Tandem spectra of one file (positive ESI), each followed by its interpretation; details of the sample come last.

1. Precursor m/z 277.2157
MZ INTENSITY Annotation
55.0545 19 C4H7+
67.0542 53 C5H7+
69.0699 19 C5H9+
71.0855 39 C5H11+
79.0542 46 C6H7+
81.0698 53 C6H9+
91.0543 26 C7H7+
93.0698 91 C7H9+
95.0856 31 C7H11+
99.0803 22 C6H11O+
105.0701 24 C8H9+
107.0854 47 C8H11+
121.1012 38 C9H13+
135.1168 49 C10H15+
149.1323 22 C11H17+
151.1119 15 C10H15O+
179.1430 47 C12H19O+ (loss of C6H10O)
277.2160 100 C18H29O2+ (precursor)
Identity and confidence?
The ion is C18H29O2+. Possibly formed in the source. Confidence 1.00. RT = 497 s

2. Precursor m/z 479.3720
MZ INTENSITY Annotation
55.0544 4 C4H7+
67.0543 6 C5H7+
69.0699 7 C5H9+
81.0698 16 C6H9+
83.0853 6 C6H11+
93.0698 5 C7H9+
95.0855 14 C7H11+
109.1010 10 C8H13+
137.0959 10 C9H13O+
149.0962 8 C10H13O+
164.0827 9
165.0909 100 C10H13O2+
166.0942 9
205.1223 8 C13H17O2+
387.2884 17
443.3504 7 C29H47O3+ (loss of 2 H2O)
461.3601 8 C29H49O4+ (loss of H2O)
479.3689 7 C29H51O5+ (precursor)
Best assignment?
The ion is C29H51O5+. Likely class: Prenol lipids. Confidence 0.98. RT = 492 s

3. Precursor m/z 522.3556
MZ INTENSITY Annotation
55.0546 2
57.0699 2
60.0810 16 C3H10N+
69.0699 4 C5H9+
71.0730 5
79.0541 2
81.0697 4 C6H9+
83.0855 3
86.0963 49 C5H12N+
93.0697 3
95.0852 4
98.9841 3
104.1069 96 C5H14NO+
124.9998 25 C2H6O4P+
184.0732 100 C5H15NO4P+
195.9188 2
504.3439 7 C26H51NO6P+ (loss of H2O)
522.3552 32 C26H53NO7P+ (precursor)
Which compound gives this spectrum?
Lipid: LPC 18:1 (C26H52NO7P, [M+H]+). RT = 488 s

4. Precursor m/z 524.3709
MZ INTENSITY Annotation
60.0809 7 C3H10N+
71.0728 2
86.0963 33 C5H12N+
98.9838 2
104.1069 4 C5H14NO+
124.9997 21 C2H6O4P+
184.0731 100 C5H15NO4P+
524.3699 3 C26H55NO7P+ (precursor)
Which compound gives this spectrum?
[M+H]+ of LPC 18:0, C26H54NO7P (rule-based lipid annotation). Branching and the place of the chain on the backbone are not determined. RT = 491 s

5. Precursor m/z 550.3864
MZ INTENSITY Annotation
60.0810 6 C3H10N+
71.0729 2
86.0964 30 C5H12N+
98.9841 2
104.1069 3
124.9998 19 C2H6O4P+
184.0733 100 C5H15NO4P+
532.3748 1
550.3850 4 C28H57NO7P+ (precursor)
What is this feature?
LPC 20:1, C28H56NO7P, [M+H]+; lysophosphatidylcholine by its class-specific fragments. RT = 495 s

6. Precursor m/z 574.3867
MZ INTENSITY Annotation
55.0545 1
60.0809 15 C3H10N+
67.0543 3
69.0700 1
71.0729 6
79.0540 2
81.0698 3
86.0963 53 C5H12N+
93.0698 1
95.0856 3
98.9840 3
104.1069 100 C5H14NO+
124.9998 29 C2H6O4P+
184.0732 99 C5H15NO4P+
515.2502 1
556.3753 9 C30H55NO6P+ (loss of H2O)
574.3864 42 C30H57NO7P+ (precursor)
Identity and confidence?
Level 3: LPC 22:3 | C30H56NO7P | [M+H]+. RT = 488 s

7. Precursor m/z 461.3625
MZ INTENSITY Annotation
55.0545 5 C4H7+
57.0701 4 C4H9+
67.0543 7 C5H7+
69.0699 8 C5H9+
81.0698 20 C6H9+
95.0854 13 C7H11+
109.1011 10 C8H13+
119.0855 5 C9H11+
123.1164 4 C9H15+
137.0959 8 C9H13O+
149.0960 11 C10H13O+
163.1116 7 C11H15O+
165.0909 100 C10H13O2+
177.0907 8 C11H13O2+
191.1067 6 C12H15O2+
205.1222 10 C13H17O2+
425.3412 6 C29H45O2+ (loss of 2 H2O)
443.3515 15 C29H47O3+ (loss of H2O)
Annotation?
The ion is C29H49O4+. Likely class: Prenol lipids. Confidence 1.00. RT = 490 s

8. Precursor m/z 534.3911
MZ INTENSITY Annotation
55.0544 1
60.0809 11 C3H10N+
67.0544 2
69.0698 1
71.0729 3
81.0697 2
86.0963 26 C5H12N+
95.0855 1
98.9840 3
104.1069 100 C5H14NO+
124.9998 14 C2H6O4P+
184.0731 13 C5H15NO4P+
269.8086 1
534.3910 26 C28H57NO6P+ (precursor)
Identity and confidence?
The ion is C28H57NO6P+. Likely class: Glycerophospholipids. Confidence 0.99. RT = 492 s

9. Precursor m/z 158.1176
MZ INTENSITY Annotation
55.0545 2
56.0497 44 C3H6N+
57.0701 1
69.0699 22 C5H9+ (loss of C3H7NO2)
70.0651 8 C4H8N+ (loss of C4H8O2)
72.0806 2
83.0854 2
86.0963 44 C5H12N+ (loss of C3H4O2)
95.0854 2
102.0549 22 C4H8NO2+ (loss of C4H8)
102.0911 2
112.1120 100 C7H14N+ (loss of CH2O2)
130.1225 10 C7H16NO+ (loss of CO)
158.1174 15 C8H16NO2+ (precursor)
What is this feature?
Likely formula C8H15NO2 ([M+H]+, ion C8H16NO2+). Likely class: Carboxylic acids and derivatives. Confidence 0.87. RT = 492 s.
Chance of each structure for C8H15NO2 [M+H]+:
  2-(ethenylamino)-4-methylpentanoic acid, C=CNC(CC(C)C)C(=O)O 13%
  2-methyl-4-(2-methylpropyl)-1,3-oxazolidin-5-one, CC(C)CC1NC(C)OC1=O 4%
  something else 83%

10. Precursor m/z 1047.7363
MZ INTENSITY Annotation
60.0809 6 C3H10N+
71.0727 2
86.0963 33 C5H12N+
97.1008 1
98.9839 1
101.9440 1
104.1069 5 C5H14NO+
124.9997 17 C2H6O4P+
174.9469 1
184.0732 100 C5H15NO4P+
364.7311 1
524.3702 25
697.7135 1
726.3868 1
786.9370 1
What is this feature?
The ion is C52H109N2O14P2+. Likely class: Glycerophospholipids. Confidence 0.95. RT = 490 s

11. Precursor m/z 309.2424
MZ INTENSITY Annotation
55.0181 85 C3H3O+
55.0545 40 C4H7+
67.0543 32 C5H7+
79.0540 23 C6H7+
81.0698 39 C6H9+
83.0854 21 C6H11+
85.0645 16 C5H9O+
91.0543 17 C7H7+
93.0698 27 C7H9+
95.0854 22 C7H11+
105.0699 17 C8H9+
107.0853 17 C8H11+
111.0804 100 C7H11O+
121.1012 16 C9H13+
133.1012 28 C10H13+
137.0958 13 C9H13O+
147.1169 17 C11H15+
277.2157 90 C18H29O2+ (loss of CH4O)
What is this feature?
The ion is C19H33O3+. Likely class: Fatty Acyls. Confidence 1.00. RT = 494 s

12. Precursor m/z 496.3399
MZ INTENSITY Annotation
57.0701 2
60.0809 11 C3H10N+
71.0729 4
71.0854 1
86.0963 32 C5H12N+
98.9839 2
104.1069 100 C5H14NO+
124.9998 16 C2H6O4P+
165.0909 3
184.0732 32 C5H15NO4P+
478.3318 1
Identity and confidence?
[M+H]+ of LPC 16:0, C24H50NO7P (rule-based lipid annotation). RT = 494 s

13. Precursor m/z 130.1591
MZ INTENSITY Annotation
57.0701 8 C4H9+ (loss of C4H11N)
72.9371 1
74.0236 3
74.0964 8 C4H12N+ (loss of C4H8)
77.9987 6
84.0444 1
84.0806 2
85.0645 1
86.0063 2
86.0963 2 C5H12N+ (loss of C3H8)
87.0040 35
88.1120 47 C5H14N+ (loss of C3H6)
96.0092 3
113.9637 7
130.1590 100 C8H20N+ (precursor)
Which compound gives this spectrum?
The ion is C8H20N+. Likely class: Organonitrogen compounds. Possibly formed in the source. Confidence 1.00. RT = 494 s

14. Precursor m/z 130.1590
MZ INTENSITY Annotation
55.0545 3 C4H7+ (loss of C4H13N)
57.0701 7 C4H9+ (loss of C4H11N)
59.0606 5
70.0651 3
72.0443 3
72.0807 24 C4H10N+ (loss of C4H10)
74.0235 7
74.0963 8 C4H12N+ (loss of C4H8)
77.9986 6
84.0807 3
85.0760 5
87.0040 27
87.0917 4
88.1120 49 C5H14N+ (loss of C3H6)
113.0709 4
113.1073 3
113.9637 5
130.1590 100 C8H20N+ (precursor)
Identity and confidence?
The ion is C8H20N+. Likely class: Organonitrogen compounds. Possibly formed in the source. Confidence 0.96. RT = 497 s

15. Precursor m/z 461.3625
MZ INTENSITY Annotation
55.0545 13 C4H7+
67.0542 15 C5H7+
69.0699 34 C5H9+
81.0698 31 C6H9+
83.0853 14 C6H11+
93.0698 11 C7H9+
95.0855 24 C7H11+
109.1009 20 C8H13+
121.0645 23 C8H9O+
127.0752 14 C7H11O2+
137.0961 11 C9H13O+
139.0755 34 C8H11O2+
149.0963 20 C10H13O+
165.0909 100 C10H13O2+
177.0908 11 C11H13O2+
203.1061 12 C13H15O2+
443.3514 29 C29H47O3+ (loss of H2O)
461.3628 25 C29H49O4+ (precursor)
Best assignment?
The ion is C29H49O4+. Likely class: Prenol lipids. Confidence 1.00. RT = 494 s

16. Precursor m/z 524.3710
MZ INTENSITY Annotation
57.0701 3
60.0809 12 C3H10N+
71.0730 4
71.0855 2
86.0964 43 C5H12N+
98.9841 2
104.1069 73 C5H14NO+
124.9998 24 C2H6O4P+
184.0732 100 C5H15NO4P+
506.3600 7 C26H53NO6P+ (loss of H2O)
524.3706 30 C26H55NO7P+ (precursor)
Identity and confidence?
Lipid: LPC 18:0 (C26H54NO7P, [M+H]+). RT = 495 s

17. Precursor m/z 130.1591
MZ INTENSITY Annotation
57.0701 6 C4H9+ (loss of C4H11N)
72.0806 1
74.0235 3
74.0963 9 C4H12N+ (loss of C4H8)
77.9987 8
84.0443 1
84.0806 4
85.0646 1
86.0063 1
86.0963 2 C5H12N+ (loss of C3H8)
87.0039 28
88.1120 49 C5H14N+ (loss of C3H6)
96.0093 2
102.0913 1
113.9636 6
130.1590 100 C8H20N+ (precursor)
Best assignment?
The ion is C8H20N+. Likely class: Organonitrogen compounds. Possibly formed in the source. Confidence 1.00. RT = 490 s

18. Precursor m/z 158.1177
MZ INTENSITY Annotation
55.0544 2
56.0497 43 C3H6N+
57.0701 1
69.0699 19 C5H9+ (loss of C3H7NO2)
70.0651 8 C4H8N+ (loss of C4H8O2)
71.0854 1
72.0808 1
83.0855 2
86.0963 43 C5H12N+ (loss of C3H4O2)
87.0553 2
95.0855 2
98.0965 1
102.0549 25 C4H8NO2+ (loss of C4H8)
102.0913 3
112.1120 100 C7H14N+ (loss of CH2O2)
130.1226 7 C7H16NO+ (loss of CO)
158.1175 16 C8H16NO2+ (precursor)
Which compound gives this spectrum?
Likely formula C8H15NO2 ([M+H]+, ion C8H16NO2+). Likely class: Carboxylic acids and derivatives. Confidence 0.87. RT = 495 s.
Chance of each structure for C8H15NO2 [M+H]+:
  2-(ethenylamino)-4-methylpentanoic acid, C=CNC(CC(C)C)C(=O)O 13%
  2-methyl-4-(2-methylpropyl)-1,3-oxazolidin-5-one, CC(C)CC1NC(C)OC1=O 4%
  something else 83%

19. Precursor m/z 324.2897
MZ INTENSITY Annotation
55.0544 6 C4H7+
57.0702 2
62.0602 100 C2H8NO+
67.0543 15 C5H7+
69.0699 7 C5H9+
79.0541 3
81.0698 17 C6H9+
83.0854 3
93.0698 6 C7H9+
95.0855 12 C7H11+
109.1010 4 C8H13+
119.0856 3
123.1168 2
263.2362 2
264.2676 4 C18H34N+ (loss of C2H4O2)
306.2781 3
307.2639 3
324.2899 18 C20H38NO2+ (precursor)
Identity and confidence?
[M+H]+ of NAE 18:2, C20H37NO2. Confidence 0.99. RT = 489 s

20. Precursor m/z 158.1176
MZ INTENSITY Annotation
55.0544 2
56.0497 41 C3H6N+
57.0700 1
69.0699 20 C5H9+ (loss of C3H7NO2)
70.0651 9 C4H8N+ (loss of C4H8O2)
83.0854 2
86.0963 42 C5H12N+ (loss of C3H4O2)
95.0853 2
102.0549 23 C4H8NO2+ (loss of C4H8)
102.0913 2
112.1120 100 C7H14N+ (loss of CH2O2)
130.1226 7 C7H16NO+ (loss of CO)
158.1174 16 C8H16NO2+ (precursor)
What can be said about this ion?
Likely formula C8H15NO2 ([M+H]+, ion C8H16NO2+). Likely class: Carboxylic acids and derivatives. Confidence 0.87. RT = 488 s.
Chance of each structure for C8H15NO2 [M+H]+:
  2-(ethenylamino)-4-methylpentanoic acid, C=CNC(CC(C)C)C(=O)O 13%
  2-methyl-4-(2-methylpropyl)-1,3-oxazolidin-5-one, CC(C)CC1NC(C)OC1=O 4%
  something else 83%

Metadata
Organism or sample type: Mus musculus
Acquired on: Q Exactive
Title: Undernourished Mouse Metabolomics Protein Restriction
